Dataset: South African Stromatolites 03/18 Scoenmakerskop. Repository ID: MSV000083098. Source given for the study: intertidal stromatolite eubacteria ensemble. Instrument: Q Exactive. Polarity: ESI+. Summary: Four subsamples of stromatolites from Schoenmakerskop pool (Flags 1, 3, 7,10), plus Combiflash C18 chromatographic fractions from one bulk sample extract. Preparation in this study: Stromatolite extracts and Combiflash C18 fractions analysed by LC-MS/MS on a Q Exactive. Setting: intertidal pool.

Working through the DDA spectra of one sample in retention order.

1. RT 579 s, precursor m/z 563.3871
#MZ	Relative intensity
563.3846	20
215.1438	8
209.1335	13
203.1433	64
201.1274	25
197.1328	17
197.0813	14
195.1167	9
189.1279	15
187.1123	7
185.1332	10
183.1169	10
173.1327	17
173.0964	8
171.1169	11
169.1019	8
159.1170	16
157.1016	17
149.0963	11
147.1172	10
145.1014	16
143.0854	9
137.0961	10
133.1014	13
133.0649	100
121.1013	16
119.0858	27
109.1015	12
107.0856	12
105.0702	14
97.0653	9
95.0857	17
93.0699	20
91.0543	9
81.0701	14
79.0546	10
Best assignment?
Tentative composition C40H51O2+. Another ion of the same compound would help confirm this.
Fragment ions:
- 79.0546 C6H7+
- 81.0701 C6H9+
- 91.0543 C7H7+
- 93.0699 C7H9+
- 95.0857 C7H11+
- 97.0653 C6H9O+
- 105.0702 C8H9+
- 107.0856 C8H11+
- 109.1015 C8H13+
- 119.0858 C9H11+
- 133.0649 C9H9O+
- 133.1014 C10H13+
- 137.0961 C9H13O+
- 143.0854 C11H11+
- 145.1014 C11H13+
- 147.1172 C11H15+
- 149.0963 C10H13O+
- 157.1016 C12H13+
- 159.1170 C12H15+
- 169.1019 C13H13+
- 171.1169 C13H15+
- 173.0964 C12H13O+
- 173.1327 C13H17+
- 183.1169 C14H15+
- 185.1332 C14H17+
- 187.1123 C13H15O+
- 189.1279 C13H17O+
- 195.1167 C15H15+
- 197.1328 C15H17+
- 201.1274 C14H17O+
- 203.1433 C14H19O+
- 209.1335 C16H17+
- 215.1438 C15H19O+
- 563.3846 C40H51O2+ precursor

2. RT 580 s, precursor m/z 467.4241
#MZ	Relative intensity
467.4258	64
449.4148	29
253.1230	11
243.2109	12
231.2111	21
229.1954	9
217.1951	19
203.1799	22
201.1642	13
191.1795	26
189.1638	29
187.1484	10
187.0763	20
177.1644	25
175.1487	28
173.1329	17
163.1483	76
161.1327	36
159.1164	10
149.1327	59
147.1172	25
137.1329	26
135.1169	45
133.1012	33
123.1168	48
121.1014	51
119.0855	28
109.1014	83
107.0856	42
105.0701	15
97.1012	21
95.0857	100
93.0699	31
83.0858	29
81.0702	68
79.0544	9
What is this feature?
Composition C33H55O+; not identified further.
Fragment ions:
- 79.0544 C6H7+
- 81.0702 C6H9+
- 83.0858 C6H11+
- 93.0699 C7H9+
- 95.0857 C7H11+
- 97.1012 C7H13+
- 105.0701 C8H9+
- 107.0856 C8H11+
- 109.1014 C8H13+
- 119.0855 C9H11+
- 123.1168 C9H15+
- 133.1012 C10H13+
- 135.1169 C10H15+
- 137.1329 C10H17+
- 147.1172 C11H15+
- 149.1327 C11H17+
- 159.1164 C12H15+
- 161.1327 C12H17+
- 163.1483 C12H19+
- 173.1329 C13H17+
- 175.1487 C13H19+
- 177.1644 C13H21+
- 187.1484 C14H19+
- 189.1638 C14H21+
- 191.1795 C14H23+
- 201.1642 C15H21+
- 203.1799 C15H23+
- 217.1951 C16H25+
- 229.1954 C17H25+
- 231.2111 C17H27+
- 243.2109 C18H27+
- 449.4148 C33H53+
- 467.4258 C33H55O+ precursor

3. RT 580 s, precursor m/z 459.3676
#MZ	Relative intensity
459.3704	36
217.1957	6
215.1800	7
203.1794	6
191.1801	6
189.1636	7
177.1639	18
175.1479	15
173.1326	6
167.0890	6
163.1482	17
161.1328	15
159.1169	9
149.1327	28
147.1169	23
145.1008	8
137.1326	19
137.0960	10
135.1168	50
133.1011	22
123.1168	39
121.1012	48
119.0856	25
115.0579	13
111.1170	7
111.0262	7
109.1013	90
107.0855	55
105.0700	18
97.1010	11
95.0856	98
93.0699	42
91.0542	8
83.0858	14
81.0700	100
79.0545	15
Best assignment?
Level 3: related to the [M+H-H2O]+ ion of Protopanaxadiol, CC(C)=CCCC(C)(O)C1CCC2(C)C1C(O)CC1C3(C)CCC(O)C(C)(C)C3CCC12C, with +S -O (+15.9772 Da). Ion formula C30H51OS+. The formula is firmer than the structure.
Fragment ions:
- 79.0545 C6H7+
- 81.0700 C6H9+
- 83.0858 C6H11+
- 91.0542 C7H7+
- 93.0699 C7H9+
- 95.0856 C7H11+
- 97.1010 C7H13+
- 105.0700 C8H9+
- 107.0855 C8H11+
- 109.1013 C8H13+
- 111.1170 C8H15+
- 115.0579 C6H11S+
- 119.0856 C9H11+
- 123.1168 C9H15+
- 133.1011 C10H13+
- 135.1168 C10H15+
- 137.1326 C10H17+
- 145.1008 C11H13+
- 147.1169 C11H15+
- 149.1327 C11H17+
- 159.1169 C12H15+
- 161.1328 C12H17+
- 163.1482 C12H19+
- 173.1326 C13H17+
- 175.1479 C13H19+
- 177.1639 C13H21+
- 189.1636 C14H21+
- 191.1801 C14H23+
- 203.1794 C15H23+
- 215.1800 C16H23+
- 217.1957 C16H25+
- 459.3704 C30H51OS+ precursor

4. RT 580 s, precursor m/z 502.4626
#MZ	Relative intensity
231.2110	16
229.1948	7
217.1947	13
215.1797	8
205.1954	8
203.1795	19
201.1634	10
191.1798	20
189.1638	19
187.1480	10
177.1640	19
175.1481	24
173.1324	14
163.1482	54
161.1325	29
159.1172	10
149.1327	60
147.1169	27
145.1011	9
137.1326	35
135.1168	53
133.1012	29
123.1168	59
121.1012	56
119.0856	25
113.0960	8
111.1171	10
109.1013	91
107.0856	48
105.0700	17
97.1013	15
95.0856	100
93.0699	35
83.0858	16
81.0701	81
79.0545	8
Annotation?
C33H60NO2+; most likely C33H56O2 as [M+NH4]+. No structure assigned.
Fragment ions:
- 79.0545 C6H7+
- 81.0701 C6H9+
- 83.0858 C6H11+
- 93.0699 C7H9+
- 95.0856 C7H11+
- 97.1013 C7H13+
- 105.0700 C8H9+
- 107.0856 C8H11+
- 109.1013 C8H13+
- 111.1171 C8H15+
- 113.0960 C7H13O+
- 119.0856 C9H11+
- 123.1168 C9H15+
- 133.1012 C10H13+
- 135.1168 C10H15+
- 137.1326 C10H17+
- 145.1011 C11H13+
- 147.1169 C11H15+
- 149.1327 C11H17+
- 159.1172 C12H15+
- 161.1325 C12H17+
- 163.1482 C12H19+
- 173.1324 C13H17+
- 175.1481 C13H19+
- 177.1640 C13H21+
- 187.1480 C14H19+
- 189.1638 C14H21+
- 191.1798 C14H23+
- 201.1634 C15H21+
- 203.1795 C15H23+
- 205.1954 C15H25+
- 215.1797 C16H23+
- 217.1947 C16H25+
- 229.1948 C17H25+
- 231.2110 C17H27+

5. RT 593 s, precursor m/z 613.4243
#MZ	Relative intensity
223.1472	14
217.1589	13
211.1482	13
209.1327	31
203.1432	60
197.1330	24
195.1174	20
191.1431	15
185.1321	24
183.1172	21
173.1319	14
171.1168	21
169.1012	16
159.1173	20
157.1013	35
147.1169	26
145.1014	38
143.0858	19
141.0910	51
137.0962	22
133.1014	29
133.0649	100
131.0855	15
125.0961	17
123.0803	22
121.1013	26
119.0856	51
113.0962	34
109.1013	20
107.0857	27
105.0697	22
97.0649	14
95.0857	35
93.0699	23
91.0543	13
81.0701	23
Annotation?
Tentative composition C41H57O4+.
Fragment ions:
- 81.0701 C6H9+
- 91.0543 C7H7+
- 93.0699 C7H9+
- 95.0857 C7H11+
- 97.0649 C6H9O+
- 105.0697 C8H9+
- 107.0857 C8H11+
- 109.1013 C8H13+
- 113.0962 C7H13O+
- 119.0856 C9H11+
- 123.0803 C8H11O+
- 125.0961 C8H13O+
- 131.0855 C10H11+
- 133.0649 C9H9O+
- 133.1014 C10H13+
- 137.0962 C9H13O+
- 141.0910 C8H13O2+
- 143.0858 C11H11+
- 145.1014 C11H13+
- 147.1169 C11H15+
- 157.1013 C12H13+
- 159.1173 C12H15+
- 169.1012 C13H13+
- 171.1168 C13H15+
- 173.1319 C13H17+
- 183.1172 C14H15+
- 185.1321 C14H17+
- 191.1431 C13H19O+
- 195.1174 C15H15+
- 197.1330 C15H17+
- 203.1432 C14H19O+
- 209.1327 C16H17+
- 211.1482 C16H19+
- 217.1589 C15H21O+

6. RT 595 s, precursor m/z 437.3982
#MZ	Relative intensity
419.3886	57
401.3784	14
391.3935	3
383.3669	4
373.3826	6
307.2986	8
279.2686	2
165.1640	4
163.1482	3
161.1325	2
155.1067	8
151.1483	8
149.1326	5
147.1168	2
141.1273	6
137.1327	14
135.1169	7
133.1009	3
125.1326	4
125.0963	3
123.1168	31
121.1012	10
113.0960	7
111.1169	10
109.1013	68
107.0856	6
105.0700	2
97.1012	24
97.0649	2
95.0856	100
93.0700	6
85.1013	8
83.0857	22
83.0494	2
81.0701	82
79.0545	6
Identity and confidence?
Composition C28H53O3+; not identified further.
Fragment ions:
- 79.0545 C6H7+
- 81.0701 C6H9+
- 83.0857 C6H11+
- 85.1013 C6H13+
- 93.0700 C7H9+
- 95.0856 C7H11+
- 97.1012 C7H13+
- 107.0856 C8H11+
- 109.1013 C8H13+
- 111.1169 C8H15+
- 113.0960 C7H13O+
- 123.1168 C9H15+
- 125.1326 C9H17+
- 135.1169 C10H15+
- 137.1327 C10H17+
- 141.1273 C9H17O+
- 149.1326 C11H17+
- 151.1483 C11H19+
- 155.1067 C9H15O2+
- 373.3826 C27H49+
- 401.3784 C28H49O+
- 419.3886 C28H51O2+

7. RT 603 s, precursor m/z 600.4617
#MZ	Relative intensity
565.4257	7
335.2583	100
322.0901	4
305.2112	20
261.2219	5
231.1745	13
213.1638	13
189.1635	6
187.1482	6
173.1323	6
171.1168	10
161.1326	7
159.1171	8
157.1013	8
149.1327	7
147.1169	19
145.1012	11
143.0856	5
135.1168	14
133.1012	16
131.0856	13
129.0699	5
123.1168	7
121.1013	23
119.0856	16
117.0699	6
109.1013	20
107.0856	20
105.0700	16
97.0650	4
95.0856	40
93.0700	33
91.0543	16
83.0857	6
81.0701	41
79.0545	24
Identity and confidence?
Level 3: DG 16:4_18:3 | C37H58O5 | [M+NH4]+.
Fragment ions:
- 79.0545 C6H7+
- 81.0701 C6H9+
- 83.0857 C6H11+
- 91.0543 C7H7+
- 93.0700 C7H9+
- 95.0856 C7H11+
- 105.0700 C8H9+
- 107.0856 C8H11+
- 109.1013 C8H13+
- 117.0699 C9H9+
- 119.0856 C9H11+
- 123.1168 C9H15+
- 129.0699 C10H9+
- 131.0856 C10H11+
- 133.1012 C10H13+
- 135.1168 C10H15+
- 143.0856 C11H11+
- 145.1012 C11H13+
- 147.1169 C11H15+
- 149.1327 C11H17+
- 157.1013 C12H13+
- 159.1171 C12H15+
- 161.1326 C12H17+
- 171.1168 C13H15+
- 173.1323 C13H17+
- 187.1482 C14H19+
- 189.1635 C14H21+
- 213.1638 C16H21+
- 231.1745 C16H23O+
- 261.2219 C18H29O+
- 305.2112 C19H29O3+
- 335.2583 C21H35O3+
- 565.4257 C37H57O4+

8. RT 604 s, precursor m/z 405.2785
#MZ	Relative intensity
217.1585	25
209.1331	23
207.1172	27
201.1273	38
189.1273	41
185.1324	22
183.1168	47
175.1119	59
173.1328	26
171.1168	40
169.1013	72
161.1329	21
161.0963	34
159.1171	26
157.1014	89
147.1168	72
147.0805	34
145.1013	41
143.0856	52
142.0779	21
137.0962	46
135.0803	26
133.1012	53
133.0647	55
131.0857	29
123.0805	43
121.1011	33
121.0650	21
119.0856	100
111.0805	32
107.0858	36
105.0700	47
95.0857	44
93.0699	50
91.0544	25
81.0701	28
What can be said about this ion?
C25H38FO3+ fits the precursor and fragments; [M+H]+ of C25H37FO3. Structure not assigned.
Fragment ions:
- 81.0701 C6H9+
- 91.0544 C7H7+
- 93.0699 C7H9+
- 95.0857 C7H11+
- 105.0700 C8H9+
- 107.0858 C8H11+
- 111.0805 C7H11O+
- 119.0856 C9H11+
- 121.0650 C8H9O+
- 123.0805 C8H11O+
- 131.0857 C10H11+
- 133.0647 C9H9O+
- 133.1012 C10H13+
- 135.0803 C9H11O+
- 137.0962 C9H13O+
- 142.0779 C11H10+•
- 143.0856 C11H11+
- 145.1013 C11H13+
- 147.0805 C10H11O+
- 147.1168 C11H15+
- 157.1014 C12H13+
- 161.0963 C11H13O+
- 169.1013 C13H13+
- 171.1168 C13H15+
- 175.1119 C12H15O+
- 183.1168 C14H15+
- 185.1324 C14H17+
- 189.1273 C13H17O+
- 201.1273 C14H17O+
- 217.1585 C15H21O+

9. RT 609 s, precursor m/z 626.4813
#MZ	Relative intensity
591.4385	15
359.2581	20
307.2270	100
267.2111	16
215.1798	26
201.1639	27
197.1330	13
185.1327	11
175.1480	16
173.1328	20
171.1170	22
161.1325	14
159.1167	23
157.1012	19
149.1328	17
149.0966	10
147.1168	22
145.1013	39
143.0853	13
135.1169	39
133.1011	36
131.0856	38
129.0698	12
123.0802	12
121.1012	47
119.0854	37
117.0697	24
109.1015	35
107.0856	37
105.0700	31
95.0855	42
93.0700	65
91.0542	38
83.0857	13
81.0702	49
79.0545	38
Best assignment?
diacylglycerol; DG 16:3_20:5; C39H60O5; [M+NH4]+.
Fragment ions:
- 79.0545 C6H7+
- 81.0702 C6H9+
- 83.0857 C6H11+
- 91.0542 C7H7+
- 93.0700 C7H9+
- 95.0855 C7H11+
- 105.0700 C8H9+
- 107.0856 C8H11+
- 109.1015 C8H13+
- 117.0697 C9H9+
- 119.0854 C9H11+
- 123.0802 C8H11O+
- 129.0698 C10H9+
- 131.0856 C10H11+
- 133.1011 C10H13+
- 135.1169 C10H15+
- 143.0853 C11H11+
- 145.1013 C11H13+
- 147.1168 C11H15+
- 149.0966 C10H13O+
- 149.1328 C11H17+
- 157.1012 C12H13+
- 159.1167 C12H15+
- 161.1325 C12H17+
- 171.1170 C13H15+
- 173.1328 C13H17+
- 175.1480 C13H19+
- 185.1327 C14H17+
- 197.1330 C15H17+
- 201.1639 C15H21+
- 215.1798 C16H23+
- 267.2111 C20H27+
- 307.2270 C19H31O3+
- 359.2581 C23H35O3+

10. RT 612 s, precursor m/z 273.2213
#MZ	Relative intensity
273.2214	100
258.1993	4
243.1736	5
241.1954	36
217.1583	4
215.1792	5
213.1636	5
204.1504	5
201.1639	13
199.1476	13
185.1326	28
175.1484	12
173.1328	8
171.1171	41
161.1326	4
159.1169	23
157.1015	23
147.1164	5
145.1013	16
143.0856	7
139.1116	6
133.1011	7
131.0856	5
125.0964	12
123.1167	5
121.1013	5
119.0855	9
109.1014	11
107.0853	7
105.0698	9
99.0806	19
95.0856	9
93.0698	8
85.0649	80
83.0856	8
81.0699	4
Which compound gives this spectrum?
Composition C19H29O+; not identified further.
Fragment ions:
- 81.0699 C6H9+
- 83.0856 C6H11+
- 85.0649 C5H9O+
- 93.0698 C7H9+
- 95.0856 C7H11+
- 99.0806 C6H11O+
- 105.0698 C8H9+
- 107.0853 C8H11+
- 109.1014 C8H13+
- 119.0855 C9H11+
- 123.1167 C9H15+
- 125.0964 C8H13O+
- 131.0856 C10H11+
- 133.1011 C10H13+
- 139.1116 C9H15O+
- 143.0856 C11H11+
- 145.1013 C11H13+
- 147.1164 C11H15+
- 157.1015 C12H13+
- 159.1169 C12H15+
- 161.1326 C12H17+
- 171.1171 C13H15+
- 173.1328 C13H17+
- 175.1484 C13H19+
- 185.1326 C14H17+
- 199.1476 C15H19+
- 201.1639 C15H21+
- 213.1636 C16H21+
- 215.1792 C16H23+
- 217.1583 C15H21O+
- 241.1954 C18H25+
- 273.2214 C19H29O+ precursor

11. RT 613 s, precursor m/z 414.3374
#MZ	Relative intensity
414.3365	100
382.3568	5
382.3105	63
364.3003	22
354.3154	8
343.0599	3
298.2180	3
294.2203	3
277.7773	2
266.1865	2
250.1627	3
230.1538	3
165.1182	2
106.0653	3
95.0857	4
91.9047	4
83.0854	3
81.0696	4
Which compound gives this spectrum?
Composition C27H44NO2+; not identified further.
Fragment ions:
- 81.0696 C6H9+
- 83.0854 C6H11+
- 95.0857 C7H11+
- 106.0653 C7H8N+
- 230.1538 C15H20NO+
- 298.2180 C20H28NO+
- 354.3154 C25H40N+
- 364.3003 C26H38N+
- 382.3105 C26H40NO+
- 414.3365 C27H44NO2+ precursor

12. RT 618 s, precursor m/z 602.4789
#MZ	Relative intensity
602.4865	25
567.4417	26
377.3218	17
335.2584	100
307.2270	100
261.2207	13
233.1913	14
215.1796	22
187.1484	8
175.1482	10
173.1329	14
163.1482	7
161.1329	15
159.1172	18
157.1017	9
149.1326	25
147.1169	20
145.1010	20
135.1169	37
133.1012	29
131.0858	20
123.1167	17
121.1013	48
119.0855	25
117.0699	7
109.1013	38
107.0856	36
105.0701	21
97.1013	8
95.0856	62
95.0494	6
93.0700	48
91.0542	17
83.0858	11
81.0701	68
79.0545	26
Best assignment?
DG 16:3_18:3, C37H60O5, [M+NH4]+; diacylglycerol by its class-specific fragments.
Fragment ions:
- 79.0545 C6H7+
- 81.0701 C6H9+
- 83.0858 C6H11+
- 91.0542 C7H7+
- 93.0700 C7H9+
- 95.0494 C6H7O+
- 95.0856 C7H11+
- 97.1013 C7H13+
- 105.0701 C8H9+
- 107.0856 C8H11+
- 109.1013 C8H13+
- 117.0699 C9H9+
- 119.0855 C9H11+
- 123.1167 C9H15+
- 131.0858 C10H11+
- 133.1012 C10H13+
- 135.1169 C10H15+
- 145.1010 C11H13+
- 147.1169 C11H15+
- 149.1326 C11H17+
- 157.1017 C12H13+
- 159.1172 C12H15+
- 161.1329 C12H17+
- 163.1482 C12H19+
- 173.1329 C13H17+
- 175.1482 C13H19+
- 187.1484 C14H19+
- 215.1796 C16H23+
- 261.2207 C18H29O+
- 307.2270 C19H31O3+
- 335.2584 C21H35O3+
- 567.4417 C37H59O4+
